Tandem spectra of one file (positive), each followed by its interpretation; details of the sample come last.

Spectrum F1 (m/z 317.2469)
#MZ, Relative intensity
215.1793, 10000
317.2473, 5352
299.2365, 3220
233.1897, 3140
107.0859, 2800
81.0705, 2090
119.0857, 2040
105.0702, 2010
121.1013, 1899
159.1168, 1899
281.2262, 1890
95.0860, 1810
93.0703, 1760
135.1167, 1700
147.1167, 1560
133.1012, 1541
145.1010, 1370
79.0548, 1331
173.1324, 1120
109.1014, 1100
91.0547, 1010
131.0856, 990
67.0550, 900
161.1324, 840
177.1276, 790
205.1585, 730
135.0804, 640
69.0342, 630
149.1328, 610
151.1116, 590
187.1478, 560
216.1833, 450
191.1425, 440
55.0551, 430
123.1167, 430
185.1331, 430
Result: Composition C21H33O2+; not identified further. Confidence 1.00. Collision energy 27.5.
Peaks:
- m/z 317.2473 C21H33O2+ (precursor)
- m/z 299.2365 C21H31O+
- m/z 281.2262 C21H29+
- m/z 233.1897 C16H25O+
- m/z 215.1793 C16H23+
- m/z 205.1585 C14H21O+
- m/z 191.1425 C13H19O+
- m/z 187.1478 C14H19+
- m/z 185.1331 C14H17+
- m/z 177.1276 C12H17O+
- m/z 173.1324 C13H17+
- m/z 161.1324 C12H17+
- m/z 159.1168 C12H15+
- m/z 151.1116 C10H15O+
- m/z 149.1328 C11H17+
- m/z 147.1167 C11H15+
- m/z 145.1010 C11H13+
- m/z 135.1167 C10H15+
- m/z 135.0804 C9H11O+
- m/z 133.1012 C10H13+
- m/z 131.0856 C10H11+
- m/z 123.1167 C9H15+
- m/z 121.1013 C9H13+
- m/z 119.0857 C9H11+
- m/z 109.1014 C8H13+
- m/z 107.0859 C8H11+
- m/z 105.0702 C8H9+
- m/z 95.0860 C7H11+
- m/z 93.0703 C7H9+
- m/z 91.0547 C7H7+
- m/z 81.0705 C6H9+
- m/z 79.0548 C6H7+
- m/z 69.0342 C4H5O+
- m/z 67.0550 C5H7+
- m/z 55.0551 C4H7+

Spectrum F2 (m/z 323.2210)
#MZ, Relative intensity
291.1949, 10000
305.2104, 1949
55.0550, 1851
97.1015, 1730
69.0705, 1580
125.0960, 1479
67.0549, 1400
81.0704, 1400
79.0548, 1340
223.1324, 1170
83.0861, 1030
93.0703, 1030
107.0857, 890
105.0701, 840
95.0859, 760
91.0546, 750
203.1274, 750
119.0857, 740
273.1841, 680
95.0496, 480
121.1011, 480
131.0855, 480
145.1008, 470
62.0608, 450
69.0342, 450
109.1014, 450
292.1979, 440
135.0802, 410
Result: Composition C19H31O4+; not identified further. Confidence 1.00. Collision energy 27.5.
Peaks:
- m/z 305.2104 C19H29O3+
- m/z 291.1949 C18H27O3+
- m/z 273.1841 C18H25O2+
- m/z 223.1324 C13H19O3+
- m/z 203.1274 C10H19O4+
- m/z 145.1008 C11H13+
- m/z 135.0802 C9H11O+
- m/z 131.0855 C10H11+
- m/z 125.0960 C8H13O+
- m/z 121.1011 C9H13+
- m/z 119.0857 C9H11+
- m/z 109.1014 C8H13+
- m/z 107.0857 C8H11+
- m/z 105.0701 C8H9+
- m/z 97.1015 C7H13+
- m/z 95.0859 C7H11+
- m/z 95.0496 C6H7O+
- m/z 93.0703 C7H9+
- m/z 91.0546 C7H7+
- m/z 83.0861 C6H11+
- m/z 81.0704 C6H9+
- m/z 79.0548 C6H7+
- m/z 69.0705 C5H9+
- m/z 69.0342 C4H5O+
- m/z 67.0549 C5H7+
- m/z 55.0550 C4H7+

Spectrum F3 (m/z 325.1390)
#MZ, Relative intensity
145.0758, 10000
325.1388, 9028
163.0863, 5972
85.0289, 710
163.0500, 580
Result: Likely formula C15H20N2O6 ([M+H]+, ion C15H21N2O6+). Likely class: Organooxygen compounds. Confidence 0.97. Collision energy 27.5.
Structure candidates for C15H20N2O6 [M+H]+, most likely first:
- Cc1ccc2nc(COC3OC(CO)C(O)C(O)C3O)[nH]c2c1 (in silico) (0.14)
- not listed (0.86)
Peaks:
- m/z 325.1388 C15H21N2O6+ (precursor)
- m/z 163.0863 C9H11N2O+
- m/z 163.0500 C8H7N2O2+
- m/z 145.0758 C9H9N2+
- m/z 85.0289 C4H5O2+

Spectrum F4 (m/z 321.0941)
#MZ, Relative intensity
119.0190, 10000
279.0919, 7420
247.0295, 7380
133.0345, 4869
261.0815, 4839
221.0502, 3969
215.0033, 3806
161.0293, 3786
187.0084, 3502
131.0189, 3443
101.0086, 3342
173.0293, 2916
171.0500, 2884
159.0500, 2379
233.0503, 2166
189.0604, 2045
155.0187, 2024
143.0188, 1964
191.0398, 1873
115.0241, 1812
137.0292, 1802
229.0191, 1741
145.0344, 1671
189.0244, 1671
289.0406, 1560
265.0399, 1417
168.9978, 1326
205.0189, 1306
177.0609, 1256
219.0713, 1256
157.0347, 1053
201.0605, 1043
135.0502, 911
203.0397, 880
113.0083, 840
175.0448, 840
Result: Unassigned. Collision energy 27.5.

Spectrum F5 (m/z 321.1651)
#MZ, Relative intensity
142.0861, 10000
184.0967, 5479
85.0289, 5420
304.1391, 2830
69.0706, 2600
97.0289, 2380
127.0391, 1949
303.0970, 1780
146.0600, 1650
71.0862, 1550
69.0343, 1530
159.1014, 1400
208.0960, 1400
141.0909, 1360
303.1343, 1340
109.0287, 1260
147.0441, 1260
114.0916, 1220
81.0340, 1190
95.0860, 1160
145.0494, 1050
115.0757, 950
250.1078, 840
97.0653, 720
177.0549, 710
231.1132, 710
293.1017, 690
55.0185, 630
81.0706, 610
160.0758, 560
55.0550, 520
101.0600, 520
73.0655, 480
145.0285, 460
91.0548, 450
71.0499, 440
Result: Likely formula C13H21NO7 ([M+NH4]+, ion C13H25N2O7+). Confidence 0.99. Collision energy 27.5.
Peaks:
- m/z 304.1391 C13H22NO7+
- m/z 250.1078 C13H16NO4+
- m/z 231.1132 C13H15N2O2+
- m/z 184.0967 C9H14NO3+
- m/z 177.0549 C10H9O3+
- m/z 160.0758 C10H10NO+
- m/z 159.1014 C8H15O3+
- m/z 147.0441 C9H7O2+
- m/z 146.0600 C9H8NO+
- m/z 145.0494 C6H9O4+
- m/z 145.0285 C9H5O2+
- m/z 142.0861 C7H12NO2+
- m/z 141.0909 C8H13O2+
- m/z 127.0391 C6H7O3+
- m/z 115.0757 C6H11O2+
- m/z 114.0916 C6H12NO+
- m/z 109.0287 C6H5O2+
- m/z 101.0600 C5H9O2+
- m/z 97.0653 C6H9O+
- m/z 97.0289 C5H5O2+
- m/z 95.0860 C7H11+
- m/z 91.0548 C7H7+
- m/z 85.0289 C4H5O2+
- m/z 81.0706 C6H9+
- m/z 81.0340 C5H5O+
- m/z 73.0655 C4H9O+
- m/z 71.0862 C5H11+
- m/z 71.0499 C4H7O+
- m/z 69.0706 C5H9+
- m/z 69.0343 C4H5O+
- m/z 55.0550 C4H7+
- m/z 55.0185 C3H3O+

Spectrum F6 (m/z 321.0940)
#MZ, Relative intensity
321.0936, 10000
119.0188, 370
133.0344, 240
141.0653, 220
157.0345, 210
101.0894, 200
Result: No annotation. Collision energy 27.5.

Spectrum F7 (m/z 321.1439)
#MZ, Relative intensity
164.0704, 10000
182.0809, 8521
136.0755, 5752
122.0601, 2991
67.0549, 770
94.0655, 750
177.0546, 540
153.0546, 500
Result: Composition C16H21N2O5+; not identified further. Confidence 0.98. Collision energy 27.5.
Peaks:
- m/z 182.0809 C9H12NO3+
- m/z 177.0546 C10H9O3+
- m/z 164.0704 C9H10NO2+
- m/z 153.0546 C8H9O3+
- m/z 136.0755 C8H10NO+
- m/z 122.0601 C7H8NO+
- m/z 94.0655 C6H8N+
- m/z 67.0549 C5H7+

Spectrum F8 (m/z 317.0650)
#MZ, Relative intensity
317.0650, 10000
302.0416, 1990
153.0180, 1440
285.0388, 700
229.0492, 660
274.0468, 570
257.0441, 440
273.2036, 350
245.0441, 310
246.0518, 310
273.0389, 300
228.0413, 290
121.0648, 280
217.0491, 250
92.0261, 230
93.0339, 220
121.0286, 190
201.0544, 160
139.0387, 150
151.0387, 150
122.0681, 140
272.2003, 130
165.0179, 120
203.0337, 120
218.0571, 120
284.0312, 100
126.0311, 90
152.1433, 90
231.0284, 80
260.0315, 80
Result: Composition C16H13O7+; not identified further. Confidence 1.00. Collision energy 27.5.
Peaks:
- m/z 317.0650 C16H13O7+ (precursor)
- m/z 302.0416 C15H10O7+•
- m/z 285.0388 C15H9O6+
- m/z 274.0468 C14H10O6+•
- m/z 273.0389 C14H9O6+
- m/z 257.0441 C14H9O5+
- m/z 246.0518 C13H10O5+•
- m/z 245.0441 C13H9O5+
- m/z 231.0284 C12H7O5+
- m/z 229.0492 C13H9O4+
- m/z 228.0413 C13H8O4+•
- m/z 217.0491 C12H9O4+
- m/z 203.0337 C11H7O4+
- m/z 201.0544 C12H9O3+
- m/z 165.0179 C8H5O4+
- m/z 153.0180 C7H5O4+
- m/z 151.0387 C8H7O3+
- m/z 139.0387 C7H7O3+
- m/z 121.0648 C8H9O+
- m/z 121.0286 C7H5O2+
- m/z 93.0339 C6H5O+
- m/z 92.0261 C6H4O+•

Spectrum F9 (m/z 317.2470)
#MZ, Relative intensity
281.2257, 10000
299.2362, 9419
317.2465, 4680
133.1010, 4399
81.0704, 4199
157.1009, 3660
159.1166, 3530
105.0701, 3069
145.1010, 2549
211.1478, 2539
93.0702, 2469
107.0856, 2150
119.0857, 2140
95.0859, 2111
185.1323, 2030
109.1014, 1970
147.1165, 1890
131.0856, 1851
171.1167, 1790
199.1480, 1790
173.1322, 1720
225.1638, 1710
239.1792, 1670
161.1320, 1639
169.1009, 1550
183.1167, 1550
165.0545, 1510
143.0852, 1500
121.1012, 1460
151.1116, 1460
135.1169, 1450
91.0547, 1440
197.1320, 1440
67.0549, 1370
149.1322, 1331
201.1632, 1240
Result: [M+H]+ of pregnenolone (C21H32O2); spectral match. CC(=O)C1CCC2C3CC=C4CC(O)CCC4(C)C3CCC12C. Collision energy 27.5.
Peaks:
- m/z 317.2465 C21H33O2+ (precursor)
- m/z 299.2362 C21H31O+
- m/z 281.2257 C21H29+
- m/z 239.1792 C18H23+
- m/z 199.1480 C15H19+
- m/z 185.1323 C14H17+
- m/z 173.1322 C13H17+
- m/z 171.1167 C13H15+
- m/z 169.1009 C13H13+
- m/z 161.1320 C12H17+
- m/z 159.1166 C12H15+
- m/z 157.1009 C12H13+
- m/z 151.1116 C10H15O+
- m/z 149.1322 C11H17+
- m/z 147.1165 C11H15+
- m/z 145.1010 C11H13+
- m/z 143.0852 C11H11+
- m/z 135.1169 C10H15+
- m/z 133.1010 C10H13+
- m/z 131.0856 C10H11+
- m/z 121.1012 C9H13+
- m/z 119.0857 C9H11+
- m/z 109.1014 C8H13+
- m/z 107.0856 C8H11+
- m/z 105.0701 C8H9+
- m/z 95.0859 C7H11+
- m/z 93.0702 C7H9+
- m/z 91.0547 C7H7+
- m/z 81.0704 C6H9+
- m/z 67.0549 C5H7+

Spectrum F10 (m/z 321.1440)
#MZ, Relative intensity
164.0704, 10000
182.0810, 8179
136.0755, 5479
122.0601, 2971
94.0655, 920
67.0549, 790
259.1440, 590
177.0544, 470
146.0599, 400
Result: Composition C16H21N2O5+; not identified further. Confidence 0.98. Collision energy 27.5.
Peaks:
- m/z 259.1440 C15H19N2O2+
- m/z 182.0810 C9H12NO3+
- m/z 177.0544 C10H9O3+
- m/z 164.0704 C9H10NO2+
- m/z 146.0599 C9H8NO+
- m/z 136.0755 C8H10NO+
- m/z 122.0601 C7H8NO+
- m/z 94.0655 C6H8N+
- m/z 67.0549 C5H7+

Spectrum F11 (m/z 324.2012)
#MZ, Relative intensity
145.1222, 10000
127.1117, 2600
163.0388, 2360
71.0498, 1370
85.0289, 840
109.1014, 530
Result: Likely formula C14H26O7 ([M+NH4]+, ion C14H30NO7+). Likely class: Fatty Acyls. Confidence 0.98. Collision energy 27.5.
Structure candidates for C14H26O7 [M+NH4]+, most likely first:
- CC(C)C(=O)CCCCOC1OC(CO)C(O)C(O)C1O (0.24)
- CCCC(=O)CCCCOC1OC(CO)C(O)C(O)C1O (0.04)
- not listed (0.72)
Peaks:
- m/z 163.0388 C9H7O3+
- m/z 145.1222 C8H17O2+
- m/z 127.1117 C8H15O+
- m/z 109.1014 C8H13+
- m/z 85.0289 C4H5O2+
- m/z 71.0498 C4H7O+

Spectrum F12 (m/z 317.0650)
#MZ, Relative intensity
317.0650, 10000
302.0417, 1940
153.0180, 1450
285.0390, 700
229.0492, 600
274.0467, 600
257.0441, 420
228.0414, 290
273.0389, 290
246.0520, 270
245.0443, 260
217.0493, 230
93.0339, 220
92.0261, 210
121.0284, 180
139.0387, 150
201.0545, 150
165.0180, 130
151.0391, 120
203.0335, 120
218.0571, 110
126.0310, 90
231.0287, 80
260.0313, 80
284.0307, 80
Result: Composition C16H13O7+; not identified further. Likely class: Flavonoids. Confidence 1.00. Collision energy 27.5.
Peaks:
- m/z 317.0650 C16H13O7+ (precursor)
- m/z 302.0417 C15H10O7+•
- m/z 285.0390 C15H9O6+
- m/z 274.0467 C14H10O6+•
- m/z 273.0389 C14H9O6+
- m/z 257.0441 C14H9O5+
- m/z 246.0520 C13H10O5+•
- m/z 245.0443 C13H9O5+
- m/z 231.0287 C12H7O5+
- m/z 229.0492 C13H9O4+
- m/z 228.0414 C13H8O4+•
- m/z 217.0493 C12H9O4+
- m/z 203.0335 C11H7O4+
- m/z 201.0545 C12H9O3+
- m/z 165.0180 C8H5O4+
- m/z 153.0180 C7H5O4+
- m/z 151.0391 C8H7O3+
- m/z 139.0387 C7H7O3+
- m/z 121.0284 C7H5O2+
- m/z 93.0339 C6H5O+
- m/z 92.0261 C6H4O+•

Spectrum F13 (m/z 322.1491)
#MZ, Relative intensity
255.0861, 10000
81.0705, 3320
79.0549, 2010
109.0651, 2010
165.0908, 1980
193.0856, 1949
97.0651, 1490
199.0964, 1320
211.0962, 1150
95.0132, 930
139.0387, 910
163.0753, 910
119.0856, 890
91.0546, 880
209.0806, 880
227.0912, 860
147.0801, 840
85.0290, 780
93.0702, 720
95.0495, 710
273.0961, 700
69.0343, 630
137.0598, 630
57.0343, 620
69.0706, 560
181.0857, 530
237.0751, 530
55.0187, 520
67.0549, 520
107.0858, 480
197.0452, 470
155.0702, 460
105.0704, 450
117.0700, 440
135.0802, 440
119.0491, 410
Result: Likely formula C13H20O8 ([M+NH4]+, ion C13H24NO8+). Confidence 0.99. Collision energy 27.5.
Peaks:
- m/z 273.0961 C12H17O7+
- m/z 255.0861 C12H15O6+
- m/z 237.0751 C12H13O5+
- m/z 227.0912 C11H15O5+
- m/z 211.0962 C11H15O4+
- m/z 209.0806 C11H13O4+
- m/z 199.0964 C10H15O4+
- m/z 193.0856 C11H13O3+
- m/z 181.0857 C10H13O3+
- m/z 165.0908 C10H13O2+
- m/z 163.0753 C10H11O2+
- m/z 155.0702 C8H11O3+
- m/z 147.0801 C10H11O+
- m/z 139.0387 C7H7O3+
- m/z 137.0598 C8H9O2+
- m/z 135.0802 C9H11O+
- m/z 119.0856 C9H11+
- m/z 119.0491 C8H7O+
- m/z 117.0700 C9H9+
- m/z 109.0651 C7H9O+
- m/z 107.0858 C8H11+
- m/z 105.0704 C8H9+
- m/z 97.0651 C6H9O+
- m/z 95.0495 C6H7O+
- m/z 95.0132 C5H3O2+
- m/z 93.0702 C7H9+
- m/z 91.0546 C7H7+
- m/z 85.0290 C4H5O2+
- m/z 81.0705 C6H9+
- m/z 79.0549 C6H7+
- m/z 69.0706 C5H9+
- m/z 69.0343 C4H5O+
- m/z 67.0549 C5H7+
- m/z 57.0343 C3H5O+
- m/z 55.0187 C3H3O+

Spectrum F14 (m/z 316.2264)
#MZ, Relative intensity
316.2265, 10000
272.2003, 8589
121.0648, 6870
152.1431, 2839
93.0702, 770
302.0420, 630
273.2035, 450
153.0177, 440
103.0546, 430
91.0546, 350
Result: Composition C20H30NO2+; not identified further. Confidence 0.98. Collision energy 27.5.
Peaks:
- m/z 316.2265 C20H30NO2+ (precursor)
- m/z 272.2003 C18H26NO+
- m/z 152.1431 C10H18N+
- m/z 121.0648 C8H9O+
- m/z 103.0546 C8H7+
- m/z 93.0702 C7H9+
- m/z 91.0546 C7H7+

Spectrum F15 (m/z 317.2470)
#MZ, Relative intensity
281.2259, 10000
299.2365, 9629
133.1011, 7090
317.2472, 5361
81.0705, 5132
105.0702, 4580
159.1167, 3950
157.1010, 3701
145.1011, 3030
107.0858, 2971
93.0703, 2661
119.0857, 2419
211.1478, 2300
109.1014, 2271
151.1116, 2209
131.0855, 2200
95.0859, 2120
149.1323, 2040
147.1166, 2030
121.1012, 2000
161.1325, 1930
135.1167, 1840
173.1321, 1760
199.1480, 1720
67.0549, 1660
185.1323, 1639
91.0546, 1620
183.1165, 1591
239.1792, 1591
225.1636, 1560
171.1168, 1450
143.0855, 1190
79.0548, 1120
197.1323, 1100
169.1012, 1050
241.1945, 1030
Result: Likely formula C21H32O2 ([M+H]+, ion C21H33O2+). Confidence 0.91. Collision energy 27.5.
Structure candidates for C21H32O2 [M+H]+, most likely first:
- CC(=O)C1=CCC2C3CCC4CC(O)CCC4(C)C3CCC12C (0.30)
- CC(=O)C1CC(=O)C2C3CCC4CCCCC4(C)C3CCC12C (0.04)
- not listed (0.66)
Peaks:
- m/z 317.2472 C21H33O2+ (precursor)
- m/z 299.2365 C21H31O+
- m/z 281.2259 C21H29+
- m/z 241.1945 C18H25+
- m/z 239.1792 C18H23+
- m/z 199.1480 C15H19+
- m/z 185.1323 C14H17+
- m/z 173.1321 C13H17+
- m/z 171.1168 C13H15+
- m/z 169.1012 C13H13+
- m/z 161.1325 C12H17+
- m/z 159.1167 C12H15+
- m/z 157.1010 C12H13+
- m/z 151.1116 C10H15O+
- m/z 149.1323 C11H17+
- m/z 147.1166 C11H15+
- m/z 145.1011 C11H13+
- m/z 143.0855 C11H11+
- m/z 135.1167 C10H15+
- m/z 133.1011 C10H13+
- m/z 131.0855 C10H11+
- m/z 121.1012 C9H13+
- m/z 119.0857 C9H11+
- m/z 109.1014 C8H13+
- m/z 107.0858 C8H11+
- m/z 105.0702 C8H9+
- m/z 95.0859 C7H11+
- m/z 93.0703 C7H9+
- m/z 91.0546 C7H7+
- m/z 81.0705 C6H9+
- m/z 79.0548 C6H7+
- m/z 67.0549 C5H7+

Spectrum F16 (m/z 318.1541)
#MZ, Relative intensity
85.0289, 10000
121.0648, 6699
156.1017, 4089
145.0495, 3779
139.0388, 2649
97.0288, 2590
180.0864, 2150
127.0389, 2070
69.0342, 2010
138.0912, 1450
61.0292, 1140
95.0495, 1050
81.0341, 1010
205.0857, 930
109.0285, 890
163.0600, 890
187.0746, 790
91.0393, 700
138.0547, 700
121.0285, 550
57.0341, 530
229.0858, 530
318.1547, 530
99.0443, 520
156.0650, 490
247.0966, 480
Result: Composition C14H24NO7+; not identified further. Confidence 1.00. Collision energy 27.5.
Peaks:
- m/z 318.1547 C14H24NO7+ (precursor)
- m/z 247.0966 C14H15O4+
- m/z 229.0858 C14H13O3+
- m/z 205.0857 C12H13O3+
- m/z 187.0746 C12H11O2+
- m/z 180.0864 C6H14NO5+
- m/z 163.0600 C6H11O5+
- m/z 156.1017 C8H14NO2+
- m/z 156.0650 C7H10NO3+
- m/z 145.0495 C6H9O4+
- m/z 139.0388 C7H7O3+
- m/z 127.0389 C6H7O3+
- m/z 121.0648 C8H9O+
- m/z 121.0285 C7H5O2+
- m/z 109.0285 C6H5O2+
- m/z 99.0443 C5H7O2+
- m/z 97.0288 C5H5O2+
- m/z 95.0495 C6H7O+
- m/z 91.0393 C3H7O3+
- m/z 85.0289 C4H5O2+
- m/z 81.0341 C5H5O+
- m/z 69.0342 C4H5O+
- m/z 61.0292 C2H5O2+
- m/z 57.0341 C3H5O+

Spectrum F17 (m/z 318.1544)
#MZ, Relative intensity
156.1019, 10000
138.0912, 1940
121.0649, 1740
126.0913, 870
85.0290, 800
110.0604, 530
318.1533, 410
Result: Likely formula C14H23NO7 ([M+H]+, ion C14H24NO7+). Confidence 0.98. Collision energy 27.5.
Peaks:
- m/z 318.1533 C14H24NO7+ (precursor)
- m/z 156.1019 C8H14NO2+
- m/z 138.0912 C8H12NO+
- m/z 126.0913 C7H12NO+
- m/z 121.0649 C8H9O+
- m/z 110.0604 C6H8NO+
- m/z 85.0290 C4H5O2+

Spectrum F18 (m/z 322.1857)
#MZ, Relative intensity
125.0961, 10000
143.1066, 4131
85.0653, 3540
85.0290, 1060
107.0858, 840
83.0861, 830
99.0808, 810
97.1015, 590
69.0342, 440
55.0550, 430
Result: Likely formula C14H24O7 ([M+NH4]+, ion C14H28NO7+). Confidence 0.99. Collision energy 27.5.
Peaks:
- m/z 143.1066 C8H15O2+
- m/z 125.0961 C8H13O+
- m/z 107.0858 C8H11+
- m/z 99.0808 C6H11O+
- m/z 97.1015 C7H13+
- m/z 85.0653 C5H9O+
- m/z 85.0290 C4H5O2+
- m/z 83.0861 C6H11+
- m/z 69.0342 C4H5O+
- m/z 55.0550 C4H7+
